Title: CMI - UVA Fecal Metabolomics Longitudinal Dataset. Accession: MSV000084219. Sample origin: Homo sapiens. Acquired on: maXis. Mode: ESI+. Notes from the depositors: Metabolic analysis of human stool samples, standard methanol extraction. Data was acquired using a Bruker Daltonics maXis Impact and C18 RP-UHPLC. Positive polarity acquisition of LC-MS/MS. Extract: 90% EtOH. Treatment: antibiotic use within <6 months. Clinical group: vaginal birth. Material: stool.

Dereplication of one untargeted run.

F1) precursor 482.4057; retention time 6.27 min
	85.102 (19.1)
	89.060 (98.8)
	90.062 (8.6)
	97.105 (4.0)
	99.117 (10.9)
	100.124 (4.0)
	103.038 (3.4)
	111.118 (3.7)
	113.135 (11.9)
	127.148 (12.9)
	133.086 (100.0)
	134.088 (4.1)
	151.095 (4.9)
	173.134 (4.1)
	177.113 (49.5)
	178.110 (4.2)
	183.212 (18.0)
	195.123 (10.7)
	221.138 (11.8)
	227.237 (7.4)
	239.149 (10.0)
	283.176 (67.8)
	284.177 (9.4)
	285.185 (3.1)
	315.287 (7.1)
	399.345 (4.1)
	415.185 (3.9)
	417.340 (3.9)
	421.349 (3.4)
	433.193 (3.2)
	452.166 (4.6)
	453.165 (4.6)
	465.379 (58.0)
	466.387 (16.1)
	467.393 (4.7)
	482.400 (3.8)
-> Likely formula C25H52O7 ([M+NH4]+, ion C25H56NO7+). Class: Organooxygen compounds.
Possible structures for C25H52O7 [M+NH4]+ (probability): 0.30 CCCCCCCCCCCCCOCCOCCOCCOCCOCCOCCO | 0.09 CC(C)CCCCCCCCCCOCCOCCOCCOCCOCCOCCO | 0.61 other
Peaks: 85.102 C6H13+ | 99.117 C7H15+ | 127.148 C9H19+ | 195.123 C8H19O5+ | 227.237 C15H31O+ | 239.149 C10H23O6+ | 283.176 C12H27O7+ | 465.379 C25H53O7+ | 482.400 C25H56NO7+ (precursor)

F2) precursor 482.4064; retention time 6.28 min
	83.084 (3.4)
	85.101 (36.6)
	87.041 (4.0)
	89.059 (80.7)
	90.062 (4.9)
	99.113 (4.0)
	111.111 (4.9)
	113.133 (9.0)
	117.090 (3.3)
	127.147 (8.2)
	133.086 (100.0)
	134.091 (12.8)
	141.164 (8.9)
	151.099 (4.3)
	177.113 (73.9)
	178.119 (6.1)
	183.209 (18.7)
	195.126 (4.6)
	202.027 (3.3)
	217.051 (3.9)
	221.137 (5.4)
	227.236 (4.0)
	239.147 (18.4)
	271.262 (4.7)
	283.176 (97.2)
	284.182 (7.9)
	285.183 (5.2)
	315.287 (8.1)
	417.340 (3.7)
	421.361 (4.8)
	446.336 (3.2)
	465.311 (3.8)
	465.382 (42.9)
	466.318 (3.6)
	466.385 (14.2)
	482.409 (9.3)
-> Likely formula C25H52O7 ([M+NH4]+, ion C25H56NO7+). Class: Organooxygen compounds.
Possible structures for C25H52O7 [M+NH4]+ (probability): 0.30 CCCCCCCCCCCCCOCCOCCOCCOCCOCCOCCO | 0.12 CC(C)CCCCCCCCCCOCCOCCOCCOCCOCCOCCO | 0.58 other
Peaks: 85.101 C6H13+ | 113.133 C8H17+ | 141.164 C10H21+ | 227.236 C15H31O+ | 283.176 C12H27O7+ | 482.409 C25H56NO7+ (precursor)

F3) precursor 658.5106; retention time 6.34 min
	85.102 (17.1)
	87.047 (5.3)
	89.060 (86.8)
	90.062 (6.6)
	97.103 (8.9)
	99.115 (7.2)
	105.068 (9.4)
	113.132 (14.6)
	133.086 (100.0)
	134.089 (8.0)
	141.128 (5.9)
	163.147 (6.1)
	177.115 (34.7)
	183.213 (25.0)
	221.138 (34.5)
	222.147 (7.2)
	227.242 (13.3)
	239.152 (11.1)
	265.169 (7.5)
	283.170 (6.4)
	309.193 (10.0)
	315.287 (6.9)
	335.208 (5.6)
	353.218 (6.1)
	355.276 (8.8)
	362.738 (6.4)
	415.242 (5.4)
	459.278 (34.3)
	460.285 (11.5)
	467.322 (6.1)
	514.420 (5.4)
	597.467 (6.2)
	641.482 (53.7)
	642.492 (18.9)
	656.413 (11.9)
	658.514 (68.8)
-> Composition C33H72NO11+; not identified further.
Peaks: 85.102 C6H13+ | 89.060 C4H9O2+ | 113.132 C8H17+ | 133.086 C6H13O3+ | 141.128 C9H17O+ | 163.147 C12H19+ | 177.115 C11H15NO+• | 221.138 C10H21O5+ | 239.152 C13H21NO3+• | 283.170 C19H23O2+ | 335.208 C16H31O7+ | 353.218 C16H33O8+ | 641.482 C33H69O11+ | 658.514 C33H72NO11+ (precursor)

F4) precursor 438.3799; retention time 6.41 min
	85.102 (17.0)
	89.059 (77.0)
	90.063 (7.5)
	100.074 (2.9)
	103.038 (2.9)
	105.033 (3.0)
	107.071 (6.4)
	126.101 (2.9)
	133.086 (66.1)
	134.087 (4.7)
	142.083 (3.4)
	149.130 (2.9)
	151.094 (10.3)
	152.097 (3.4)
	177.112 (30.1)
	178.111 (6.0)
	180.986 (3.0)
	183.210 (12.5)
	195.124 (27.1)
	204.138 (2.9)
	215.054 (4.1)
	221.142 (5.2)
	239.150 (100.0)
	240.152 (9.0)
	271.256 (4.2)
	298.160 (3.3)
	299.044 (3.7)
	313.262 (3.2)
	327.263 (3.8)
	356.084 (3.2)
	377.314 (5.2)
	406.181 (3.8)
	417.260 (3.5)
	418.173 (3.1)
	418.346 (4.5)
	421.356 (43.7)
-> Likely formula C23H48O6 ([M+NH4]+, ion C23H52NO6+).
Possible structures for C23H48O6 [M+NH4]+ (probability): 0.30 2-[2-[2-[2-(2-tridecoxyethoxy)ethoxy]ethoxy]ethoxy]ethanol, CCCCCCCCCCCCCOCCOCCOCCOCCOCCO | 0.70 other
Peaks: 85.102 C6H13+ | 107.071 C4H11O3+ | 183.210 C13H27+ | 239.150 C10H23O6+

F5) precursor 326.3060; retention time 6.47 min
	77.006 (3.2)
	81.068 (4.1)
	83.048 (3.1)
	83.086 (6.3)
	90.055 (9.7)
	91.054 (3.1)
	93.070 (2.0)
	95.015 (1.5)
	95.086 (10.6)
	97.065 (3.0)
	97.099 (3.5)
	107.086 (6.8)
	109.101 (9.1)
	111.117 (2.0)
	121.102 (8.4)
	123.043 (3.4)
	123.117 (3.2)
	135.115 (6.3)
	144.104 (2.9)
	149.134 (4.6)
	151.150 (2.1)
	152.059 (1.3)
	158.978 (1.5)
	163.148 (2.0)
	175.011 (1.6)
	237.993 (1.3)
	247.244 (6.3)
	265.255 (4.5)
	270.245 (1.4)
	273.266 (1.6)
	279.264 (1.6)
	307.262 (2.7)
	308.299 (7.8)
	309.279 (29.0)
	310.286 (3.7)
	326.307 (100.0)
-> Composition C20H40NO2+; not identified further.
Peaks: 83.048 C5H7O+ | 83.086 C6H11+ | 90.055 C3H8NO2+ | 91.054 C7H7+ | 93.070 C7H9+ | 95.086 C7H11+ | 97.065 C6H9O+ | 107.086 C8H11+ | 109.101 C8H13+ | 111.117 C8H15+ | 121.102 C9H13+ | 123.117 C9H15+ | 163.148 C12H19+ | 309.279 C20H37O2+ | 326.307 C20H40NO2+ (precursor)

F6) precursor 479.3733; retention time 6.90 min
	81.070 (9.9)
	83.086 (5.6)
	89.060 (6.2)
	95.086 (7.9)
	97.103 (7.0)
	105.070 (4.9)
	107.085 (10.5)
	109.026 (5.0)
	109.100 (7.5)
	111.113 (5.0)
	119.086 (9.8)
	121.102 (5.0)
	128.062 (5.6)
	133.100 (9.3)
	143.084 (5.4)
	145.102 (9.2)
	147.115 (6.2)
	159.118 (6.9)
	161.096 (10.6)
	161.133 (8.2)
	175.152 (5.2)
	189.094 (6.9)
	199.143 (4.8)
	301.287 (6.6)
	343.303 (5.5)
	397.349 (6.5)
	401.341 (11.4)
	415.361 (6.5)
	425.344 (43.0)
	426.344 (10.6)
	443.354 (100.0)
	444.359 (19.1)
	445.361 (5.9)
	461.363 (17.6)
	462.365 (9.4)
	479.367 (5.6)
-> Likely formula C29H50O5 ([M+H]+, ion C29H51O5+). Class: Steroids and steroid derivatives.
Peaks: 81.070 C6H9+ | 83.086 C6H11+ | 95.086 C7H11+ | 105.070 C8H9+ | 107.085 C8H11+ | 119.086 C9H11+ | 121.102 C9H13+ | 133.100 C10H13+ | 145.102 C11H13+ | 161.096 C11H13O+ | 161.133 C12H17+ | 401.341 C27H45O2+ | 443.354 C29H47O3+ | 461.363 C29H49O4+

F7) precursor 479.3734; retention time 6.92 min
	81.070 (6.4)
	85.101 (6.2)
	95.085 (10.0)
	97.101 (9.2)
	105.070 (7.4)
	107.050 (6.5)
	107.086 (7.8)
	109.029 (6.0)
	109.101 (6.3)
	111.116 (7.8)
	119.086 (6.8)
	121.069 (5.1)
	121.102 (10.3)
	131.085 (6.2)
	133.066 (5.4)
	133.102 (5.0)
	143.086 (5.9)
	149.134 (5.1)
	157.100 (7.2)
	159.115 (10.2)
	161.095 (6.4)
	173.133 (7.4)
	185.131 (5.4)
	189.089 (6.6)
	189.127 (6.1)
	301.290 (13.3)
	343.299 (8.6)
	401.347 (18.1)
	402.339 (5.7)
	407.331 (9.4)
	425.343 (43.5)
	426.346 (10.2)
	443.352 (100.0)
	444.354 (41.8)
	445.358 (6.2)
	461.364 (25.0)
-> Likely formula C29H50O5 ([M+H]+, ion C29H51O5+).
Peaks: 81.070 C6H9+ | 85.101 C6H13+ | 95.085 C7H11+ | 97.101 C7H13+ | 105.070 C8H9+ | 107.050 C7H7O+ | 107.086 C8H11+ | 109.029 C6H5O2+ | 109.101 C8H13+ | 119.086 C9H11+ | 121.102 C9H13+ | 131.085 C10H11+ | 133.102 C10H13+ | 143.086 C11H11+ | 149.134 C11H17+ | 161.095 C11H13O+ | 173.133 C13H17+ | 189.127 C13H17O+ | 301.290 C22H37+ | 343.299 C24H39O+ | 407.331 C29H43O+ | 425.343 C29H45O2+ | 443.352 C29H47O3+ | 461.364 C29H49O4+

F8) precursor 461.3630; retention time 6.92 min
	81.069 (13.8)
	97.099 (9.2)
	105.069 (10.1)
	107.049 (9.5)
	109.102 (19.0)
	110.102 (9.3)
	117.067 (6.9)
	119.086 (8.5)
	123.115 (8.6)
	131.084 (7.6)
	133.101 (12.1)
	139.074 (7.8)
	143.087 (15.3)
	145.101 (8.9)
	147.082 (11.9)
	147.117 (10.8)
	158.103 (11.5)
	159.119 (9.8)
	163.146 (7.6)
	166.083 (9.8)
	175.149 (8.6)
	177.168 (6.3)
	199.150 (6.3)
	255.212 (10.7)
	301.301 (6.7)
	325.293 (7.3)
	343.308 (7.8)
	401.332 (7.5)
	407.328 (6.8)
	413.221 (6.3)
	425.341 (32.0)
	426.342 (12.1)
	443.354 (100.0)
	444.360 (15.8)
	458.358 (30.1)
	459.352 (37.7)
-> Composition C29H49O4+; not identified further. Class: Steroids and steroid derivatives.
Peaks: 105.069 C8H9+ | 107.049 C7H7O+ | 109.102 C8H13+ | 119.086 C9H11+ | 133.101 C10H13+ | 145.101 C11H13+ | 147.117 C11H15+ | 175.149 C13H19+ | 425.341 C29H45O2+ | 443.354 C29H47O3+

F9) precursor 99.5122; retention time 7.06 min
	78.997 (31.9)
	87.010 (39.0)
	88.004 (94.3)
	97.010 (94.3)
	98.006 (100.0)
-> No annotation.

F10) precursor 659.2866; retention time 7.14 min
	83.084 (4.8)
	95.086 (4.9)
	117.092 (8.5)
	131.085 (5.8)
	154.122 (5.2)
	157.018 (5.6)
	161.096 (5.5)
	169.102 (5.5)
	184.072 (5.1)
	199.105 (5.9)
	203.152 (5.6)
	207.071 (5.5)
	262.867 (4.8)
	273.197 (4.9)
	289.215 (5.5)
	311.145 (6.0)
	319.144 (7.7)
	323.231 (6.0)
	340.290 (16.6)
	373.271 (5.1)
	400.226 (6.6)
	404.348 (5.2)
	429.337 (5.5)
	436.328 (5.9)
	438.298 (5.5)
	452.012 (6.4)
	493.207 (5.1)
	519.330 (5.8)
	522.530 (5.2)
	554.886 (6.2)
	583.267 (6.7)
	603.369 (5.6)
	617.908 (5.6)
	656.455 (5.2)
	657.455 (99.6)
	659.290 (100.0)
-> Unknown.

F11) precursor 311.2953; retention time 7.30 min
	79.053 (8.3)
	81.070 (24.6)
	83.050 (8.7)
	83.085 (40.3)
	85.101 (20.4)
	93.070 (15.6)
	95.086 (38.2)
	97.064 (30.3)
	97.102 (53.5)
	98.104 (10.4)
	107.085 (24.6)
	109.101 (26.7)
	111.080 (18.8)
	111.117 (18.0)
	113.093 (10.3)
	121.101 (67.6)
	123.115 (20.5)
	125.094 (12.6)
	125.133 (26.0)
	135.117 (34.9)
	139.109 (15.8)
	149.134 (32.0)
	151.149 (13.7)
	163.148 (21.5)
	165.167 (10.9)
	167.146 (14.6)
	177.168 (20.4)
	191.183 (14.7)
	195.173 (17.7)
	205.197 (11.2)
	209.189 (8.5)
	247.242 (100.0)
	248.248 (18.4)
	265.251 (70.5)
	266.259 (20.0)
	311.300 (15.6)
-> Likely formula C20H38O2 ([M+H]+, ion C20H39O2+). Class: Fatty Acyls.
Peaks: 79.053 C6H7+ | 81.070 C6H9+ | 83.050 C5H7O+ | 83.085 C6H11+ | 85.101 C6H13+ | 93.070 C7H9+ | 95.086 C7H11+ | 97.064 C6H9O+ | 97.102 C7H13+ | 107.085 C8H11+ | 109.101 C8H13+ | 111.080 C7H11O+ | 111.117 C8H15+ | 121.101 C9H13+ | 125.133 C9H17+ | 135.117 C10H15+ | 163.148 C12H19+ | 247.242 C18H31+

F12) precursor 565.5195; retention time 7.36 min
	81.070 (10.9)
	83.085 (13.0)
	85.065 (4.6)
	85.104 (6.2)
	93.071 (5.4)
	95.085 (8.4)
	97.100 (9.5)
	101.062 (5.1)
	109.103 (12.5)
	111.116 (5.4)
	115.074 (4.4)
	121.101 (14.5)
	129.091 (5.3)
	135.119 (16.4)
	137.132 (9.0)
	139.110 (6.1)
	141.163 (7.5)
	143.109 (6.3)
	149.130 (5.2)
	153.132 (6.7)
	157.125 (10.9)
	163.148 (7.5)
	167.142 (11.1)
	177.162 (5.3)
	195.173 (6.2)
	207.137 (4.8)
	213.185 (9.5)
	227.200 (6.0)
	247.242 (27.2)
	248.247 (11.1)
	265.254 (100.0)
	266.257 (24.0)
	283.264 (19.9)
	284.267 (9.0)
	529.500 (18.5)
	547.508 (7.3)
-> Composition C36H69O4+; not identified further. Class: Fatty Acyls.
Peaks: 81.070 C6H9+ | 83.085 C6H11+ | 85.065 C5H9O+ | 95.085 C7H11+ | 97.100 C7H13+ | 121.101 C9H13+ | 129.091 C7H13O2+ | 137.132 C10H17+ | 163.148 C12H19+ | 213.185 C13H25O2+ | 247.242 C18H31+ | 265.254 C18H33O+ | 283.264 C18H35O2+ | 529.500 C36H65O2+ | 547.508 C36H67O3+

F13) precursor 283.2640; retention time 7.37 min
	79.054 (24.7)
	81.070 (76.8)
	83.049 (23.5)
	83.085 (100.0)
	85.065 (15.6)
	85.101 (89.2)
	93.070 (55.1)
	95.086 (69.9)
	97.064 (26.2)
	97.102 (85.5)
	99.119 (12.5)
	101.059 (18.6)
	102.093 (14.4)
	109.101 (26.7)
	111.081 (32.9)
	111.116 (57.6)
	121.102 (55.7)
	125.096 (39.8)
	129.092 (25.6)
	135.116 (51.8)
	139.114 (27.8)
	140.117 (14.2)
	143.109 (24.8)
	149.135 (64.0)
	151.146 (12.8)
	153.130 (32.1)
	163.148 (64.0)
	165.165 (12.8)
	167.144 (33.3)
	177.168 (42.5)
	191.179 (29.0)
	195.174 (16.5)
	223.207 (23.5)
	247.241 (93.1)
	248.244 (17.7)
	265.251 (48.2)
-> Composition C18H35O2+; not identified further.
Peaks: 79.054 C6H7+ | 81.070 C6H9+ | 83.049 C5H7O+ | 83.085 C6H11+ | 85.065 C5H9O+ | 85.101 C6H13+ | 93.070 C7H9+ | 95.086 C7H11+ | 97.064 C6H9O+ | 97.102 C7H13+ | 101.059 C5H9O2+ | 109.101 C8H13+ | 111.081 C7H11O+ | 111.116 C8H15+ | 121.102 C9H13+ | 125.096 C8H13O+ | 135.116 C10H15+ | 167.144 C11H19O+ | 195.174 C13H23O+ | 247.241 C18H31+

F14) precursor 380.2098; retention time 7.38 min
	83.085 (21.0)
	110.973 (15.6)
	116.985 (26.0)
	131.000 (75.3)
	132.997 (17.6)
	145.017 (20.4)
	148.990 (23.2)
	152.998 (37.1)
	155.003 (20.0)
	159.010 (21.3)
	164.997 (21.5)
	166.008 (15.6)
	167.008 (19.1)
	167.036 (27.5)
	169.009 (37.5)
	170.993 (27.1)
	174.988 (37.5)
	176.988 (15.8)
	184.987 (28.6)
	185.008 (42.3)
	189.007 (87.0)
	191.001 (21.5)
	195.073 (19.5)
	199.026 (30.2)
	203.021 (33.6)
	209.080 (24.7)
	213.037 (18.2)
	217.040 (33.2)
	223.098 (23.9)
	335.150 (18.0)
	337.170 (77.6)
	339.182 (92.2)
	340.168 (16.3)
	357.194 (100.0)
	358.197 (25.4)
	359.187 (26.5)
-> Not annotated.

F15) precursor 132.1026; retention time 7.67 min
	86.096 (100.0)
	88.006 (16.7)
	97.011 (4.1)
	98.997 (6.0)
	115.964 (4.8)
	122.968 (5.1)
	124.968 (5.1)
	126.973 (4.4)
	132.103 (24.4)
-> Likely formula C6H13NO2 ([M+H]+, ion C6H14NO2+). Class: Carboxylic acids and derivatives.
Possible structures for C6H13NO2 [M+H]+ (probability): 0.13 Leucine, CC(C)CC(N)C(=O)O | 0.06 Isoleucine, CCC(C)C(N)C(=O)O | 0.04 Norleucine, CCCCC(N)C(=O)O | 0.77 other
Peaks: 86.096 C5H12N+ | 132.103 C6H14NO2+ (precursor)

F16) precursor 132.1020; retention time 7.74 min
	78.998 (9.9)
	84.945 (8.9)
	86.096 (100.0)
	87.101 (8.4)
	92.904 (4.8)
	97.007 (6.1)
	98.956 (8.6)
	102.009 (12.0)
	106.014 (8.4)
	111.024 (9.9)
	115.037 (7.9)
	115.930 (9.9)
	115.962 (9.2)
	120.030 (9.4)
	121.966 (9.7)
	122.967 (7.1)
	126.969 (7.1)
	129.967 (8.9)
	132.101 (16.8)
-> Likely formula C6H13NO2 ([M+H]+, ion C6H14NO2+). Class: Carboxylic acids and derivatives.
Possible structures for C6H13NO2 [M+H]+ (probability): 0.13 Leucine, CC(C)CC(N)C(=O)O | 0.05 Isoleucine, CCC(C)C(N)C(=O)O | 0.82 other
Peaks: 86.096 C5H12N+ | 132.101 C6H14NO2+ (precursor)

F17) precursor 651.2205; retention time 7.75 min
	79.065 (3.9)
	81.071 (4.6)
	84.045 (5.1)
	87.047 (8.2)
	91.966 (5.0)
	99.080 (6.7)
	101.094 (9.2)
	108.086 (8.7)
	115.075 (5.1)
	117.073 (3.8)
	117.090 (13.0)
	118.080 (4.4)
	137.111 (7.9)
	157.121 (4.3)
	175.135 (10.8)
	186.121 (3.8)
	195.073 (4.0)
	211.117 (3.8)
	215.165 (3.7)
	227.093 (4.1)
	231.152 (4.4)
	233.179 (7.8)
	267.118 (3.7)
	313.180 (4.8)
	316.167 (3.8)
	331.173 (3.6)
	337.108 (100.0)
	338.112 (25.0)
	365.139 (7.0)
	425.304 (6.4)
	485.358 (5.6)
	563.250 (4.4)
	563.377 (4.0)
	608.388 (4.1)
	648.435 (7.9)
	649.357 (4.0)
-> Composition C36H36NaO10+; not identified further.
Peaks: 99.080 C6H11O+ | 115.075 C6H11O2+ | 117.090 C6H13O2+ | 313.180 C20H25O3+ | 337.108 C20H17O5+ | 365.139 C22H21O5+

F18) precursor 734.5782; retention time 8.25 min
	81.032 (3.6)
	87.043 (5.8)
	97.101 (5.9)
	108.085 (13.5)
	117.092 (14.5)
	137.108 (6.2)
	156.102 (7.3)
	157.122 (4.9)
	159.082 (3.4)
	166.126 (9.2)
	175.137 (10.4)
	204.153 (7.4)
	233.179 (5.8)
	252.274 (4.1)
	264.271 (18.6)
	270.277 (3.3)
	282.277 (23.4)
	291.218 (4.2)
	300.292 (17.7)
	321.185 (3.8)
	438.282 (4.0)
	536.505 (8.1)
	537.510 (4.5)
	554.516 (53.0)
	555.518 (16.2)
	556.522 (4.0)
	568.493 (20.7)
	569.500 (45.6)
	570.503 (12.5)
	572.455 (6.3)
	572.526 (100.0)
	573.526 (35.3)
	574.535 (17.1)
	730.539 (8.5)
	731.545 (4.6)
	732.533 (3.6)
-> Likely formula C40H79NO10 ([M+H]+, ion C40H80NO10+). Class: Sphingolipids.
Peaks: 97.101 C7H13+ | 117.092 C6H13O2+ | 156.102 C8H14NO2+ | 157.122 C9H17O2+ | 536.505 C34H66NO3+ | 554.516 C34H68NO4+ | 568.493 C34H66NO5+ | 572.526 C34H70NO5+ | 573.526 C38H69O3+ | 574.535 C38H70O3+•
